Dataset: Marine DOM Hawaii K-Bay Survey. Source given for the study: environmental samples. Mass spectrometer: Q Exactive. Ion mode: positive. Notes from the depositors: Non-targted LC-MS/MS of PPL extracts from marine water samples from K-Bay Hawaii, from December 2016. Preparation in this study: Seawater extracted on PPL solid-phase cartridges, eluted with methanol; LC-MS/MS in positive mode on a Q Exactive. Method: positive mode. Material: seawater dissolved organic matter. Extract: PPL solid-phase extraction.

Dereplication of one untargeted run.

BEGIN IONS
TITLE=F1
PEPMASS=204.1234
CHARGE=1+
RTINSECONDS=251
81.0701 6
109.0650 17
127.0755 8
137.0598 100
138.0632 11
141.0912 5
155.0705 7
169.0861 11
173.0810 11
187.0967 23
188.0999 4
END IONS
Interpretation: Composition C9H18NO4+; not identified further.
Annotated peaks: m/z 81.0701 C6H9+; m/z 109.0650 C7H9O+ (loss of C2H9NO3); m/z 127.0755 C7H11O2+ (loss of C2H7NO2); m/z 137.0598 C8H9O2+ (loss of CH9NO2); m/z 141.0912 C8H13O2+ (loss of CH5NO2); m/z 155.0705 C8H11O3+ (loss of CH7NO); m/z 169.0861 C9H13O3+ (loss of H2O + NH3); m/z 173.0810 C8H13O4+ (loss of CH5N); m/z 187.0967 C9H15O4+ (loss of NH3)

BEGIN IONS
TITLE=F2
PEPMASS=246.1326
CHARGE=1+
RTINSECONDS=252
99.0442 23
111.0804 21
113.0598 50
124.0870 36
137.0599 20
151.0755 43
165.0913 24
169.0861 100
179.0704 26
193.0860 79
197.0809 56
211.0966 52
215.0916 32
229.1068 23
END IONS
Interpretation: Ion C11H20NO5+, likely [M+NH4]+ of C11H16O5; structure open.
Annotated peaks: m/z 99.0442 C5H7O2+; m/z 111.0804 C7H11O+; m/z 113.0598 C6H9O2+; m/z 137.0599 C8H9O2+; m/z 151.0755 C9H11O2+ (loss of C2H9NO3); m/z 165.0913 C10H13O2+ (loss of CH7NO3); m/z 169.0861 C9H13O3+ (loss of C2H7NO2); m/z 179.0704 C10H11O3+ (loss of CH9NO2); m/z 193.0860 C11H13O3+ (loss of 2 H2O + NH3); m/z 197.0809 C10H13O4+ (loss of CH7NO); m/z 211.0966 C11H15O4+ (loss of H2O + NH3); m/z 215.0916 C10H15O5+ (loss of CH5N); m/z 229.1068 C11H17O5+ (loss of NH3)

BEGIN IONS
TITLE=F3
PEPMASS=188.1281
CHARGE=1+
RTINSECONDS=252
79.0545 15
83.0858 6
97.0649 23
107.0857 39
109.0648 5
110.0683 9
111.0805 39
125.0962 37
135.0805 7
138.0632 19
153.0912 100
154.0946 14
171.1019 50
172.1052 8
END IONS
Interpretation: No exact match. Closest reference: gamma-Octanolactone, CCCCC1CCC(=O)O1 ([M+NH4]+ 160.1332), shifted by +27.9949 (+CO). Formula C9H14O3, [M+NH4]+. The scaffold is a hypothesis.
Annotated peaks: m/z 79.0545 C6H7+; m/z 83.0858 C6H11+; m/z 97.0649 C6H9O+ (loss of C3H9NO2); m/z 107.0857 C8H11+ (loss of CH7NO3); m/z 109.0648 C7H9O+ (loss of C2H9NO2); m/z 111.0805 C7H11O+ (loss of C2H7NO2); m/z 125.0962 C8H13O+ (loss of CH5NO2); m/z 135.0805 C9H11O+ (loss of 2 H2O + NH3); m/z 153.0912 C9H13O2+ (loss of H2O + NH3); m/z 171.1019 C9H15O3+ (loss of NH3)

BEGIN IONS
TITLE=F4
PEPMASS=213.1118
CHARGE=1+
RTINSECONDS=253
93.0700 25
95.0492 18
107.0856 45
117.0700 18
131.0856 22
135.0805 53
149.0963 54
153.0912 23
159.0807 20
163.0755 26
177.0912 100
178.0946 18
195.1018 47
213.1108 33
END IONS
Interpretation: Composition C11H17O4+; not identified further.
Annotated peaks: m/z 93.0700 C7H9+; m/z 95.0492 C6H7O+; m/z 107.0856 C8H11+; m/z 117.0700 C9H9+ (loss of C2H8O4); m/z 131.0856 C10H11+ (loss of CH6O4); m/z 135.0805 C9H11O+ (loss of C2H6O3); m/z 149.0963 C10H13O+ (loss of CH2O2 + H2O); m/z 153.0912 C9H13O2+ (loss of C2H4O2); m/z 159.0807 C11H11O+ (loss of 3 H2O); m/z 163.0755 C10H11O2+ (loss of CH6O2); m/z 177.0912 C11H13O2+ (loss of 2 H2O); m/z 195.1018 C11H15O3+ (loss of H2O); m/z 213.1108 C11H17O4+ precursor

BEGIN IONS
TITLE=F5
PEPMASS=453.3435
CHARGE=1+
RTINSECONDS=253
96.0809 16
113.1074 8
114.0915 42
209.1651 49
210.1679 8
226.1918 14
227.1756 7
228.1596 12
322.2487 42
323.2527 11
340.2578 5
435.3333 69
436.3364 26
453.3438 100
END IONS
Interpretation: Composition C24H45N4O4+; not identified further. Likely class: Lactams.
Annotated peaks: m/z 96.0809 C6H10N+; m/z 113.1074 C6H13N2+; m/z 114.0915 C6H12NO+; m/z 209.1651 C12H21N2O+; m/z 226.1918 C12H24N3O+; m/z 227.1756 C12H23N2O2+; m/z 228.1596 C12H22NO3+; m/z 322.2487 C18H32N3O2+; m/z 340.2578 C18H34N3O3+; m/z 435.3333 C24H43N4O3+ (loss of H2O); m/z 453.3438 C24H45N4O4+ precursor

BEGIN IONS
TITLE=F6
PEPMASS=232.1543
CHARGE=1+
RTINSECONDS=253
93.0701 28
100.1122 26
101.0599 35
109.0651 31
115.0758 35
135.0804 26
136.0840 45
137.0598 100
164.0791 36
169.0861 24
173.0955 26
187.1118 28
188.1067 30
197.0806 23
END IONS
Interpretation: Composition C11H22NO4+; not identified further.
Annotated peaks: m/z 93.0701 C7H9+; m/z 101.0599 C5H9O2+; m/z 109.0651 C7H9O+; m/z 115.0758 C6H11O2+; m/z 135.0804 C9H11O+ (loss of C2H11NO3); m/z 137.0598 C8H9O2+ (loss of C3H13NO2); m/z 169.0861 C9H13O3+ (loss of C2H9NO)

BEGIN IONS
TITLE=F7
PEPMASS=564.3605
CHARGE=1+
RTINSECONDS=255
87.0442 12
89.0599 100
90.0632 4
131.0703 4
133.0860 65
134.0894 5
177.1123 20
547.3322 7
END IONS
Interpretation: Putatively dodecaethylene glycol (C24H50O13, [M+NH4]+): OCCOCCOCCOCCOCCOCCOCCOCCOCCOCCOCCOCCO.
Annotated peaks: m/z 87.0442 C4H7O2+; m/z 89.0599 C4H9O2+ from *CCOCCO; m/z 131.0703 C6H11O3+; m/z 133.0860 C6H13O3+ from *CCOCCOCCO; m/z 177.1123 C8H17O4+ from *CCOCCOCCOCCO; m/z 547.3322 C24H51O13+ (loss of NH3)

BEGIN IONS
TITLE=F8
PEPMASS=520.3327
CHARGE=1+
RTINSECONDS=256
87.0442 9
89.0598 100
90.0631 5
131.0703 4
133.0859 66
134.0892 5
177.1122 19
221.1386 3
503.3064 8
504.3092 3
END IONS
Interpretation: [M+NH4]+ of undecaethylene glycol (C22H46O12); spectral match. OCCOCCOCCOCCOCCOCCOCCOCCOCCOCCOCCO A positional isomer or stereoisomer could give the same spectrum. Compound class: Organic oxygen compounds > Organooxygen compounds.
Annotated peaks: m/z 87.0442 C4H7O2+; m/z 89.0598 C4H9O2+ from *CCOCCO; m/z 131.0703 C6H11O3+; m/z 133.0859 C6H13O3+ from *CCOCCOCCO; m/z 177.1122 C8H17O4+ from *CCOCCOCCOCCO; m/z 221.1386 C10H21O5+ from *CCOCCOCCOCCOCCO; m/z 503.3064 C22H47O12+ (loss of NH3)

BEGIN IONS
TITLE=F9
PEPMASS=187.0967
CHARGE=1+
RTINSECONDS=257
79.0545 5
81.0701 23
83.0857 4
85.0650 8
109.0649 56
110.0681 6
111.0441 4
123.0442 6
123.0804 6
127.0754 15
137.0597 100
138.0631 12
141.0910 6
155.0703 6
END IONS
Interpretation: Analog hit: 2,6-Dimethoxy-4-methylphenol | COc1cc(C)cc(OC)c1O | [M+H]+ | delta +18.0106 | +H2O. Ion formula C9H15O4+. The formula is firmer than the structure.
Annotated peaks: m/z 79.0545 C6H7+; m/z 81.0701 C6H9+; m/z 85.0650 C5H9O+; m/z 109.0649 C7H9O+ (loss of C2H6O3); m/z 127.0754 C7H11O2+ (loss of C2H4O2); m/z 137.0597 C8H9O2+ (loss of CH6O2); m/z 155.0703 C8H11O3+ (loss of CH4O)

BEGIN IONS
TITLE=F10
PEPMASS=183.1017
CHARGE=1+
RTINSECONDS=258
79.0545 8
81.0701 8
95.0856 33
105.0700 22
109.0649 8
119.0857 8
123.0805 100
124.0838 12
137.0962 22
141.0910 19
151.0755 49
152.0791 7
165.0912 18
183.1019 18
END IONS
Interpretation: Composition C10H15O3+; not identified further. Possibly formed in the source.
Annotated peaks: m/z 79.0545 C6H7+; m/z 81.0701 C6H9+; m/z 95.0856 C7H11+ (loss of C3H4O3); m/z 105.0700 C8H9+ (loss of C2H6O3); m/z 109.0649 C7H9O+ (loss of C3H6O2); m/z 119.0857 C9H11+ (loss of CH2O2 + H2O); m/z 123.0805 C8H11O+ (loss of C2H4O2); m/z 137.0962 C9H13O+ (loss of CH2O2); m/z 141.0910 C8H13O2+ (loss of C2H2O); m/z 151.0755 C9H11O2+ (loss of CH4O); m/z 165.0912 C10H13O2+ (loss of H2O); m/z 183.1019 C10H15O3+ precursor

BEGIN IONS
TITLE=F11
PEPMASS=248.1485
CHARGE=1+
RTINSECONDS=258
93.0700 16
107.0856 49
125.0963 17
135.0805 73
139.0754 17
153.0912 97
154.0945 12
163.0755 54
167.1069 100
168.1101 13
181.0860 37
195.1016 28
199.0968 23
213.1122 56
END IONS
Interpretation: Ion C11H22NO5+, likely [M+NH4]+ of C11H18O5; structure open.
Annotated peaks: m/z 93.0700 C7H9+; m/z 107.0856 C8H11+; m/z 125.0963 C8H13O+; m/z 135.0805 C9H11O+; m/z 139.0754 C8H11O2+; m/z 153.0912 C9H13O2+ (loss of C2H9NO3); m/z 163.0755 C10H11O2+ (loss of CH11NO3); m/z 167.1069 C10H15O2+ (loss of CH7NO3); m/z 181.0860 C10H13O3+ (loss of CH9NO2); m/z 195.1016 C11H15O3+ (loss of 2 H2O + NH3); m/z 199.0968 C10H15O4+ (loss of CH7NO); m/z 213.1122 C11H17O4+ (loss of H2O + NH3)

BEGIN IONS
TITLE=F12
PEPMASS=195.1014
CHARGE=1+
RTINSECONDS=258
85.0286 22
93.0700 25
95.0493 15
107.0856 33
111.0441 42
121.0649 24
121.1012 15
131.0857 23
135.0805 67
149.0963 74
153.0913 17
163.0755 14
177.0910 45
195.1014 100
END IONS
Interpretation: Composition C11H15O3+; not identified further. Possibly an in-source product of F11.
Annotated peaks: m/z 85.0286 C4H5O2+; m/z 93.0700 C7H9+; m/z 95.0493 C6H7O+; m/z 107.0856 C8H11+ (loss of C3H4O3); m/z 111.0441 C6H7O2+ (loss of C5H8O); m/z 121.0649 C8H9O+ (loss of C3H6O2); m/z 121.1012 C9H13+ (loss of C2H2O3); m/z 131.0857 C10H11+ (loss of CH2O2 + H2O); m/z 135.0805 C9H11O+ (loss of C2H4O2); m/z 149.0963 C10H13O+ (loss of CH2O2); m/z 153.0913 C9H13O2+ (loss of C2H2O); m/z 163.0755 C10H11O2+ (loss of CH4O); m/z 177.0910 C11H13O2+ (loss of H2O); m/z 195.1014 C11H15O3+ precursor

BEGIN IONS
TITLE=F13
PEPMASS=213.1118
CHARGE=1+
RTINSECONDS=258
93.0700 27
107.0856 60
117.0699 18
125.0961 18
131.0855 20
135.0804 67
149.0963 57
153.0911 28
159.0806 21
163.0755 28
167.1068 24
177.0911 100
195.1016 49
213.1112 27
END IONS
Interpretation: Composition C11H17O4+; not identified further.
Annotated peaks: m/z 93.0700 C7H9+; m/z 107.0856 C8H11+; m/z 117.0699 C9H9+ (loss of C2H8O4); m/z 125.0961 C8H13O+ (loss of C3H4O3); m/z 131.0855 C10H11+ (loss of CH6O4); m/z 135.0804 C9H11O+ (loss of C2H6O3); m/z 149.0963 C10H13O+ (loss of CH2O2 + H2O); m/z 153.0911 C9H13O2+ (loss of C2H4O2); m/z 159.0806 C11H11O+ (loss of 3 H2O); m/z 163.0755 C10H11O2+ (loss of CH6O2); m/z 167.1068 C10H15O2+ (loss of CH2O2); m/z 177.0911 C11H13O2+ (loss of 2 H2O); m/z 195.1016 C11H15O3+ (loss of H2O); m/z 213.1112 C11H17O4+ precursor

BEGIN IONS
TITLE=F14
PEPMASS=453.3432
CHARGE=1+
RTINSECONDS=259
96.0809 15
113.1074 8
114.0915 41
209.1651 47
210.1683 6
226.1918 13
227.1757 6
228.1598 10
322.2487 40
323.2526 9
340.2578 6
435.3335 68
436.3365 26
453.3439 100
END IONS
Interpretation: Composition C24H45N4O4+; not identified further. Likely class: Lactams.
Annotated peaks: m/z 96.0809 C6H10N+; m/z 113.1074 C6H13N2+; m/z 114.0915 C6H12NO+; m/z 209.1651 C12H21N2O+; m/z 226.1918 C12H24N3O+; m/z 227.1757 C12H23N2O2+; m/z 228.1598 C12H22NO3+; m/z 322.2487 C18H32N3O2+; m/z 340.2578 C18H34N3O3+; m/z 435.3335 C24H43N4O3+ (loss of H2O); m/z 453.3439 C24H45N4O4+ precursor

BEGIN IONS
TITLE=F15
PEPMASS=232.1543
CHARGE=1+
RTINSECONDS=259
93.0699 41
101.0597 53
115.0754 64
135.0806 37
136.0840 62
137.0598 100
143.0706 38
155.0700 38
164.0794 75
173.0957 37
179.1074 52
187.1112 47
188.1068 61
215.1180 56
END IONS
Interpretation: Ion C11H22NO4+, likely [M+NH4]+ of C11H18O4; structure open.
Annotated peaks: m/z 93.0699 C7H9+; m/z 101.0597 C5H9O2+; m/z 115.0754 C6H11O2+; m/z 135.0806 C9H11O+ (loss of C2H11NO3); m/z 137.0598 C8H9O2+ (loss of C3H13NO2); m/z 143.0706 C7H11O3+ (loss of C4H11NO); m/z 155.0700 C8H11O3+ (loss of C3H11NO); m/z 179.1074 C11H15O2+ (loss of 2 H2O + NH3)

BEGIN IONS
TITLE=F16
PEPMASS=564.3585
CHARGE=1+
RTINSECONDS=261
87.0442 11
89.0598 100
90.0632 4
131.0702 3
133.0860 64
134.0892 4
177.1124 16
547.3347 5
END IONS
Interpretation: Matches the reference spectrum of dodecaethylene glycol. Formula C24H50O13, ion [M+NH4]+, structure OCCOCCOCCOCCOCCOCCOCCOCCOCCOCCOCCOCCO.
Annotated peaks: m/z 87.0442 C4H7O2+; m/z 89.0598 C4H9O2+ from *CCOCCO; m/z 131.0702 C6H11O3+; m/z 133.0860 C6H13O3+ from *CCOCCOCCO; m/z 177.1124 C8H17O4+ from *CCOCCOCCOCCO; m/z 547.3347 C24H51O13+ (loss of NH3)

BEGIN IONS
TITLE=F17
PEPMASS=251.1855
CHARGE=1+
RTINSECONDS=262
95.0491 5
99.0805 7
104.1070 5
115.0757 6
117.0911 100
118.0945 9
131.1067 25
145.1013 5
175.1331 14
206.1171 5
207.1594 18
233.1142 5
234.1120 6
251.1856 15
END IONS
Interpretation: Ion C12H27O5+, likely [M+H]+ of C12H26O5; structure open. Likely class: Organooxygen compounds.
Annotated peaks: m/z 95.0491 C6H7O+; m/z 99.0805 C6H11O+; m/z 115.0757 C6H11O2+; m/z 117.0911 C6H13O2+; m/z 131.1067 C7H15O2+; m/z 175.1331 C9H19O3+ (loss of C3H8O2); m/z 207.1594 C10H23O4+ (loss of C2H4O); m/z 251.1856 C12H27O5+ precursor

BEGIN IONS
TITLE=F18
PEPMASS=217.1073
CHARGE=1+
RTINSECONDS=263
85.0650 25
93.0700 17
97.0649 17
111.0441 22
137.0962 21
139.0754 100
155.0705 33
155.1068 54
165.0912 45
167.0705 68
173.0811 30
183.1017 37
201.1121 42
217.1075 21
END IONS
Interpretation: Ion formula probably C10H17O5+.
Annotated peaks: m/z 85.0650 C5H9O+; m/z 93.0700 C7H9+; m/z 97.0649 C6H9O+; m/z 111.0441 C6H7O2+; m/z 137.0962 C9H13O+ (loss of CH4O4); m/z 139.0754 C8H11O2+ (loss of C2H6O3); m/z 155.0705 C8H11O3+ (loss of C2H6O2); m/z 155.1068 C9H15O2+ (loss of CH2O3); m/z 167.0705 C9H11O3+ (loss of CH6O2); m/z 173.0811 C8H13O4+ (loss of C2H4O); m/z 217.1075 C10H17O5+ precursor

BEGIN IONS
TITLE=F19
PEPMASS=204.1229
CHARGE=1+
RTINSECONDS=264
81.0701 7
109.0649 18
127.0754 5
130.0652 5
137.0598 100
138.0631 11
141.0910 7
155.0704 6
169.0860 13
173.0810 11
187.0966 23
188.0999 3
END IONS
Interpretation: Composition C9H18NO4+; not identified further.
Annotated peaks: m/z 81.0701 C6H9+; m/z 109.0649 C7H9O+ (loss of C2H9NO3); m/z 127.0754 C7H11O2+ (loss of C2H7NO2); m/z 137.0598 C8H9O2+ (loss of CH9NO2); m/z 141.0910 C8H13O2+ (loss of CH5NO2); m/z 155.0704 C8H11O3+ (loss of CH7NO); m/z 169.0860 C9H13O3+ (loss of H2O + NH3); m/z 173.0810 C8H13O4+ (loss of CH5N); m/z 187.0966 C9H15O4+ (loss of NH3)

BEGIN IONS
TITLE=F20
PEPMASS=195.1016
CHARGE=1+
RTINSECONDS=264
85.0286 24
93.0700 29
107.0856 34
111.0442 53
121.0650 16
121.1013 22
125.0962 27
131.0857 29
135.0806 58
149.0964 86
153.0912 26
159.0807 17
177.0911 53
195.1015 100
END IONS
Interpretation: Composition C11H15O3+; not identified further.
Annotated peaks: m/z 85.0286 C4H5O2+; m/z 93.0700 C7H9+; m/z 107.0856 C8H11+ (loss of C3H4O3); m/z 111.0442 C6H7O2+ (loss of C5H8O); m/z 121.0650 C8H9O+ (loss of C3H6O2); m/z 121.1013 C9H13+ (loss of C2H2O3); m/z 125.0962 C8H13O+ (loss of C3H2O2); m/z 131.0857 C10H11+ (loss of CH2O2 + H2O); m/z 135.0806 C9H11O+ (loss of C2H4O2); m/z 149.0964 C10H13O+ (loss of CH2O2); m/z 153.0912 C9H13O2+ (loss of C2H2O); m/z 159.0807 C11H11O+ (loss of 2 H2O); m/z 177.0911 C11H13O2+ (loss of H2O); m/z 195.1015 C11H15O3+ precursor

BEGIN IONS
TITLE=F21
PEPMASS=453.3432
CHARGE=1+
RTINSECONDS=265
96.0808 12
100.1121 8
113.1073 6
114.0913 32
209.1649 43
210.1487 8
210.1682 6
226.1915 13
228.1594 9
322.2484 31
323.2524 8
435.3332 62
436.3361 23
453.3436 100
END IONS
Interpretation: Composition C24H45N4O4+; not identified further. Likely class: Lactams.
Annotated peaks: m/z 96.0808 C6H10N+; m/z 100.1121 C6H14N+; m/z 113.1073 C6H13N2+; m/z 114.0913 C6H12NO+; m/z 209.1649 C12H21N2O+; m/z 210.1487 C12H20NO2+; m/z 226.1915 C12H24N3O+; m/z 228.1594 C12H22NO3+; m/z 322.2484 C18H32N3O2+; m/z 435.3332 C24H43N4O3+ (loss of H2O); m/z 453.3436 C24H45N4O4+ precursor

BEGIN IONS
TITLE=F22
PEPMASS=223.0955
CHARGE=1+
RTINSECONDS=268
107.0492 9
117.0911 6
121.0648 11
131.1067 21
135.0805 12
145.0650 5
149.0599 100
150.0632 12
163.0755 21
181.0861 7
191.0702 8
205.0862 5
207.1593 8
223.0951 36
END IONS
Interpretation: Composition C12H15O4+; not identified further.
Annotated peaks: m/z 107.0492 C7H7O+; m/z 121.0648 C8H9O+; m/z 135.0805 C9H11O+ (loss of C3H4O3); m/z 145.0650 C10H9O+ (loss of C2H6O3); m/z 149.0599 C9H9O2+ (loss of C3H6O2); m/z 163.0755 C10H11O2+ (loss of C2H4O2); m/z 181.0861 C10H13O3+ (loss of C2H2O); m/z 191.0702 C11H11O3+ (loss of CH4O); m/z 205.0862 C12H13O3+ (loss of H2O); m/z 223.0951 C12H15O4+ precursor

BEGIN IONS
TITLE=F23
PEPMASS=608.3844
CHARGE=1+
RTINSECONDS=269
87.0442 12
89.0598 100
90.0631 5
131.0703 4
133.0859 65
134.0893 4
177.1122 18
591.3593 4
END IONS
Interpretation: HO-PEG13-OH, C26H54O14, [M+NH4]+, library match (level 2). SMILES OCCOCCOCCOCCOCCOCCOCCOCCOCCOCCOCCOCCOCCO.
Annotated peaks: m/z 87.0442 C4H7O2+; m/z 89.0598 C4H9O2+ from *CCOCCO; m/z 133.0859 C6H13O3+ from *CCOCCOCCO; m/z 177.1122 C8H17O4+ from *CCOCCOCCOCCO

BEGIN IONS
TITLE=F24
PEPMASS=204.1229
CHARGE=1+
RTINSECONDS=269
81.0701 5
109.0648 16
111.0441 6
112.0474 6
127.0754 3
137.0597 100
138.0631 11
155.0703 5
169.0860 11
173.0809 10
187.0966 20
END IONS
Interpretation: Composition C9H18NO4+; not identified further.
Annotated peaks: m/z 81.0701 C6H9+; m/z 109.0648 C7H9O+ (loss of C2H9NO3); m/z 111.0441 C6H7O2+ (loss of C3H11NO2); m/z 137.0597 C8H9O2+ (loss of CH9NO2); m/z 155.0703 C8H11O3+ (loss of CH7NO); m/z 169.0860 C9H13O3+ (loss of H2O + NH3); m/z 173.0809 C8H13O4+ (loss of CH5N); m/z 187.0966 C9H15O4+ (loss of NH3)

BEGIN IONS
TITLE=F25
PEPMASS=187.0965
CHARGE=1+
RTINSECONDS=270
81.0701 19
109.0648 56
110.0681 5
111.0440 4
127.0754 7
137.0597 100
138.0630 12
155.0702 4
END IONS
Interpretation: Composition C9H15O4+; not identified further.
Annotated peaks: m/z 81.0701 C6H9+; m/z 109.0648 C7H9O+ (loss of C2H6O3); m/z 111.0440 C6H7O2+ (loss of C3H8O2); m/z 127.0754 C7H11O2+ (loss of C2H4O2); m/z 137.0597 C8H9O2+ (loss of CH6O2); m/z 155.0702 C8H11O3+ (loss of CH4O)

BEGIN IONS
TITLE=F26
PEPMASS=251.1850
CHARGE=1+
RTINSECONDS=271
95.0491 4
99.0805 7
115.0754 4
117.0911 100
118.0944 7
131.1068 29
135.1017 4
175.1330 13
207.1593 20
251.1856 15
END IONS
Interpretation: Ion C12H27O5+, likely [M+H]+ of C12H26O5; structure open. Likely class: Organooxygen compounds.
Annotated peaks: m/z 99.0805 C6H11O+; m/z 115.0754 C6H11O2+; m/z 117.0911 C6H13O2+; m/z 131.1068 C7H15O2+; m/z 175.1330 C9H19O3+ (loss of C3H8O2); m/z 207.1593 C10H23O4+ (loss of C2H4O); m/z 251.1856 C12H27O5+ precursor
Structure candidates for C12H26O5 [M+H]+, most likely first: CC(O)COCC(C)OC(C)COCC(C)O 29%; Tetrapropylene glycol, CC(O)COC(C)COC(C)COC(C)CO 18%; CC(O)COC(C)COCC(C)OCC(C)O 17%; 1-[2-[2-(2-hydroxypropoxy)propoxy]propoxy]propan-2-ol, CC(O)COCC(C)OCC(C)OCC(C)O 9%; 3-[3-[3-(3-hydroxypropoxy)propoxy]propoxy]propan-1-ol, OCCCOCCCOCCCOCCCO 9%; not listed 18%

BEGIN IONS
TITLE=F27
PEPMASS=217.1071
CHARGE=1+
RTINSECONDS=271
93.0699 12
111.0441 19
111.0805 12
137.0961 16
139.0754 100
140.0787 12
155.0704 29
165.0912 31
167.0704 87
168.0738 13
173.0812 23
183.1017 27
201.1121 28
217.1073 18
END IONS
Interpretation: Composition C10H17O5+; not identified further.
Annotated peaks: m/z 93.0699 C7H9+; m/z 111.0441 C6H7O2+; m/z 111.0805 C7H11O+; m/z 137.0961 C9H13O+ (loss of CH4O4); m/z 139.0754 C8H11O2+ (loss of C2H6O3); m/z 155.0704 C8H11O3+ (loss of C2H6O2); m/z 167.0704 C9H11O3+ (loss of CH6O2); m/z 173.0812 C8H13O4+ (loss of C2H4O); m/z 217.1073 C10H17O5+ precursor

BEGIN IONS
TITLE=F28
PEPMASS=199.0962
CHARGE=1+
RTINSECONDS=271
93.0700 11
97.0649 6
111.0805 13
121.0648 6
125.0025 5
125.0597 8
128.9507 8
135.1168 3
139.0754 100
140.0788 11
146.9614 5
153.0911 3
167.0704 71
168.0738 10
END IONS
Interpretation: Composition C10H15O4+; not identified further.
Annotated peaks: m/z 93.0700 C7H9+; m/z 97.0649 C6H9O+; m/z 111.0805 C7H11O+ (loss of C3H4O3); m/z 121.0648 C8H9O+ (loss of C2H6O3); m/z 125.0597 C7H9O2+ (loss of C3H6O2); m/z 139.0754 C8H11O2+ (loss of C2H4O2); m/z 167.0704 C9H11O3+ (loss of CH4O)

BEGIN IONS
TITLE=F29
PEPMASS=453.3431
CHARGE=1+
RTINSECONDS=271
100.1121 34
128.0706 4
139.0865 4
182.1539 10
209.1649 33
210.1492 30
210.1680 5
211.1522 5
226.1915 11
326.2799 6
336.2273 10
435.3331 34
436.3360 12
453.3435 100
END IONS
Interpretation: Composition C24H45N4O4+; not identified further. Likely class: Lactams.
Annotated peaks: m/z 100.1121 C6H14N+; m/z 128.0706 C6H10NO2+; m/z 139.0865 C7H11N2O+; m/z 182.1539 C11H20NO+; m/z 209.1649 C12H21N2O+; m/z 210.1492 C12H20NO2+; m/z 226.1915 C12H24N3O+; m/z 326.2799 C18H36N3O2+; m/z 336.2273 C18H30N3O3+; m/z 435.3331 C24H43N4O3+ (loss of H2O); m/z 453.3435 C24H45N4O4+ precursor

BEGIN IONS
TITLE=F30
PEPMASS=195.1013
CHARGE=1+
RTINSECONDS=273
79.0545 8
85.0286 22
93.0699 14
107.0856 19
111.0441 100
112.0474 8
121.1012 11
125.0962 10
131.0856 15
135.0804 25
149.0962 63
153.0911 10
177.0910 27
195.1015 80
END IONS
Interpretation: Composition C11H15O3+; not identified further.
Annotated peaks: m/z 79.0545 C6H7+; m/z 85.0286 C4H5O2+; m/z 93.0699 C7H9+; m/z 107.0856 C8H11+ (loss of C3H4O3); m/z 111.0441 C6H7O2+ (loss of C5H8O); m/z 121.1012 C9H13+ (loss of C2H2O3); m/z 125.0962 C8H13O+ (loss of C3H2O2); m/z 131.0856 C10H11+ (loss of CH2O2 + H2O); m/z 135.0804 C9H11O+ (loss of C2H4O2); m/z 149.0962 C10H13O+ (loss of CH2O2); m/z 153.0911 C9H13O2+ (loss of C2H2O); m/z 177.0910 C11H13O2+ (loss of H2O); m/z 195.1015 C11H15O3+ precursor

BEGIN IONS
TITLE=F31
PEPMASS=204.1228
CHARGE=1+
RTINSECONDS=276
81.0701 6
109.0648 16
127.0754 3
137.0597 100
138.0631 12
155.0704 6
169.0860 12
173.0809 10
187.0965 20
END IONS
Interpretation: Composition C9H18NO4+; not identified further.
Annotated peaks: m/z 81.0701 C6H9+; m/z 109.0648 C7H9O+ (loss of C2H9NO3); m/z 137.0597 C8H9O2+ (loss of CH9NO2); m/z 155.0704 C8H11O3+ (loss of CH7NO); m/z 169.0860 C9H13O3+ (loss of H2O + NH3); m/z 173.0809 C8H13O4+ (loss of CH5N); m/z 187.0965 C9H15O4+ (loss of NH3)

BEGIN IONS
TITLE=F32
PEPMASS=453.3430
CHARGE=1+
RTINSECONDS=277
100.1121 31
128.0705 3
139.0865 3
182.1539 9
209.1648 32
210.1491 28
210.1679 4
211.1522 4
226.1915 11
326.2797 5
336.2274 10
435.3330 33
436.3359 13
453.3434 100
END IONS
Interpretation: Composition C24H45N4O4+; not identified further.
Annotated peaks: m/z 100.1121 C6H14N+; m/z 128.0705 C6H10NO2+; m/z 139.0865 C7H11N2O+; m/z 182.1539 C11H20NO+; m/z 209.1648 C12H21N2O+; m/z 210.1491 C12H20NO2+; m/z 226.1915 C12H24N3O+; m/z 326.2797 C18H36N3O2+; m/z 336.2274 C18H30N3O3+; m/z 435.3330 C24H43N4O3+ (loss of H2O); m/z 453.3434 C24H45N4O4+ precursor

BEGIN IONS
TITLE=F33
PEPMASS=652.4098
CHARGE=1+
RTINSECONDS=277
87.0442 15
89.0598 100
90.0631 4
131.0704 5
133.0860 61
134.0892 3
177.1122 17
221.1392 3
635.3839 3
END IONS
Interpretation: Level 3: C28H58O15 | [M+NH4]+ | HO-PEG14-OH or isomer | OCCOCCOCCOCCOCCOCCOCCOCCOCCOCCOCCOCCOCCOCCO.
Annotated peaks: m/z 87.0442 C4H7O2+; m/z 89.0598 C4H9O2+; m/z 131.0704 C6H11O3+; m/z 133.0860 C6H13O3+; m/z 177.1122 C8H17O4+; m/z 221.1392 C10H21O5+
